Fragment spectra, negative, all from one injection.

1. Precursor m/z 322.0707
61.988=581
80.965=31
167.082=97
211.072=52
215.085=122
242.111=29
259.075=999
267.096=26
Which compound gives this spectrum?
The ion is best explained as C10H16N3O7S-. Eluted at 3.1 min. Collision energy 30.
Peak assignments: 167.082 C8H11N2O2- (C2H5NO5S lost); 211.072 C9H11N2O4- (CH5NO3S lost); 215.085 C9H15N2O2S- (CHNO5 lost)

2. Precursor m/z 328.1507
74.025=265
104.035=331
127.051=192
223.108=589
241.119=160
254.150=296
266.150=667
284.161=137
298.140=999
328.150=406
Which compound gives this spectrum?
The ion is C14H22N3O6-. Eluted at 3.2 min. Collision energy 30.
Peak assignments: 74.025 C2H4NO2-; 104.035 C3H6NO3-; 127.051 C5H7N2O2-; 223.108 C11H15N2O3- (C3H7NO3 lost); 241.119 C11H17N2O4- (C3H5NO2 lost); 254.150 C12H20N3O3- (C2H2O3 lost); 266.150 C13H20N3O3- (CH2O3 lost); 284.161 C13H22N3O4- (CO2 lost); 298.140 C13H20N3O5- (CH2O lost); 328.150 C14H22N3O6- (precursor)

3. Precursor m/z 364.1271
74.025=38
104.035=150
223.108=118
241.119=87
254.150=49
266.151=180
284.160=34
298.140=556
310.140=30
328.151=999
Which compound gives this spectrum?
C14H23ClN3O6-; most likely C14H23N3O6 as [M+Cl]-. No structure assigned. Eluted at 3.2 min. Collision energy 30.
Peak assignments: 104.035 C3H6NO3-; 223.108 C11H15N2O3- (C3H8ClNO3 lost); 241.119 C11H17N2O4- (C3H6ClNO2 lost); 254.150 C12H20N3O3- (C2H3ClO3 lost); 266.151 C13H20N3O3- (CH3ClO3 lost); 298.140 C13H20N3O5- (CH3ClO lost); 328.151 C14H22N3O6- (HCl lost)
Chance of each structure for C14H23N3O6 [M+Cl]-: CCC(C)C(NC(=O)C1CCC(=O)N1)C(=O)NC(CO)C(=O)O (in silico) (0.09); CC(C)CC(NC(=O)C1CCC(=O)N1)C(=O)NC(CO)C(=O)O (in silico) (0.06); other (0.85)

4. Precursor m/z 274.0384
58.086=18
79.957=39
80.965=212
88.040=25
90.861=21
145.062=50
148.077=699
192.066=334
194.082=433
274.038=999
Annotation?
The ion is C10H12NO6S-. Class: Carboxylic acids and derivatives. Eluted at 3.2 min. Collision energy 30.
Peak assignments: 80.965 HO3S- (C10H11NO3 lost); 148.077 C9H10NO- (CH2O5S lost); 192.066 C10H10NO3- (H2O3S lost); 194.082 C10H12NO3- (SO3 lost); 274.038 C10H12NO6S- (precursor)

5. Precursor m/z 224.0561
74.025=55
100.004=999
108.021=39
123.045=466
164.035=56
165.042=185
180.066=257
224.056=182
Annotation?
The ion is C10H10NO5-. Class: Carboxylic acids and derivatives. Eluted at 3.2 min. Collision energy 30.
Peak assignments: 74.025 C2H4NO2- (C8H6O3 lost); 100.004 C3H2NO3- (C7H8O2 lost); 123.045 C7H7O2- (C3H3NO3 lost); 164.035 C8H6NO3- (C2H4O2 lost); 165.042 C8H7NO3-•; 180.066 C9H10NO3- (CO2 lost); 224.056 C10H10NO5- (precursor)

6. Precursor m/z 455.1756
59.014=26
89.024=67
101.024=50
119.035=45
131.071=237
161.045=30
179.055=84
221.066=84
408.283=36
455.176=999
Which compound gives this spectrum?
C18H31O13-; most likely C18H32O13 as [M-H]-. No structure assigned. Class: Fatty Acyls. Eluted at 3.2 min. Collision energy 30.
Peak assignments: 59.014 C2H3O2-; 89.024 C3H5O3-; 101.024 C4H5O3-; 119.035 C4H7O4-; 131.071 C6H11O3-; 161.045 C6H9O5-; 179.055 C6H11O6-; 221.066 C8H13O7-; 455.176 C18H31O13- (precursor)

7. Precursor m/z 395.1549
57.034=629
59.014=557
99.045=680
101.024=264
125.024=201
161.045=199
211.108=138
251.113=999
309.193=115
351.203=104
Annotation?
The ion is C16H27O11-. Eluted at 3.2 min. Collision energy 30.
Peak assignments: 57.034 C3H5O-; 59.014 C2H3O2-; 99.045 C5H7O2-; 101.024 C4H5O3-; 125.024 C6H5O3-; 161.045 C6H9O5-; 251.113 C10H19O7- (C6H8O4 lost)

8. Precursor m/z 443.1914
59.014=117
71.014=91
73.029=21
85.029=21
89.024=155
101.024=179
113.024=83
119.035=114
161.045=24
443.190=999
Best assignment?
The ion is C21H31O10-. Class: Prenol lipids. Eluted at 3.2 min. Collision energy 30.
Peak assignments: 59.014 C2H3O2-; 71.014 C3H3O2-; 73.029 C3H5O2-; 85.029 C4H5O2-; 89.024 C3H5O3-; 101.024 C4H5O3-; 113.024 C5H5O3-; 119.035 C4H7O4-; 161.045 C6H9O5-; 443.190 C21H31O10- (precursor)

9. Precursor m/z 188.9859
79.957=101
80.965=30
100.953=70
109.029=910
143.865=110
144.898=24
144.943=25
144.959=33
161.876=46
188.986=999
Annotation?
C6H5O5S-; most likely C6H6O5S as [M-H]-. No structure assigned. Eluted at 3.2 min. Collision energy 30.
Peak assignments: 109.029 C6H5O2- (SO3 lost); 188.986 C6H5O5S- (precursor)
Chance of each structure for C6H6O5S [M-H]-: Pyrocatechol sulfate, O=S(=O)(O)Oc1ccccc1O (0.20); Quinol sulfate, O=S(=O)(O)Oc1ccc(O)cc1 (0.03); other (0.77)

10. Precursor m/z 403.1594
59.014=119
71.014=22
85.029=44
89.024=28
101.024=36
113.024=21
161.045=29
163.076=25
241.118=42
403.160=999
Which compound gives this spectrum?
The ion is C18H27O10-. Eluted at 3.2 min. Collision energy 30.
Peak assignments: 59.014 C2H3O2-; 71.014 C3H3O2-; 85.029 C4H5O2-; 89.024 C3H5O3-; 101.024 C4H5O3-; 113.024 C5H5O3-; 161.045 C6H9O5-; 163.076 C10H11O2-; 403.160 C18H27O10- (precursor)

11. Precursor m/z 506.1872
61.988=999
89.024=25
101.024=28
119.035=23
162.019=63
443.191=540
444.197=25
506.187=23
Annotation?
The ion is best explained as C21H32NO13-. Eluted at 3.2 min. Collision energy 30.

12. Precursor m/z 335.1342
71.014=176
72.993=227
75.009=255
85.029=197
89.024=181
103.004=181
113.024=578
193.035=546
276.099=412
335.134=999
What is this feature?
C14H23O9-; most likely C14H24O9 as [M-H]-. No structure assigned. Eluted at 3.2 min. Collision energy 30.
Peak assignments: 71.014 C3H3O2-; 72.993 C2HO3-; 75.009 C2H3O3-; 85.029 C4H5O2-; 89.024 C3H5O3-; 103.004 C3H3O4-; 113.024 C5H5O3-; 193.035 C6H9O7- (C8H14O2 lost); 335.134 C14H23O9- (precursor)

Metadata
Sample origin: Mus musculus
Acquired on: Thermo Orbitrap Exploris 120
Extract: 80% methanol-water
Treatment: sodium fluoride (gavage)
Material: ileal contents
Strain: C57BL/6J
Time: 8 weeks
Dose: 12 mg/kg
Dataset: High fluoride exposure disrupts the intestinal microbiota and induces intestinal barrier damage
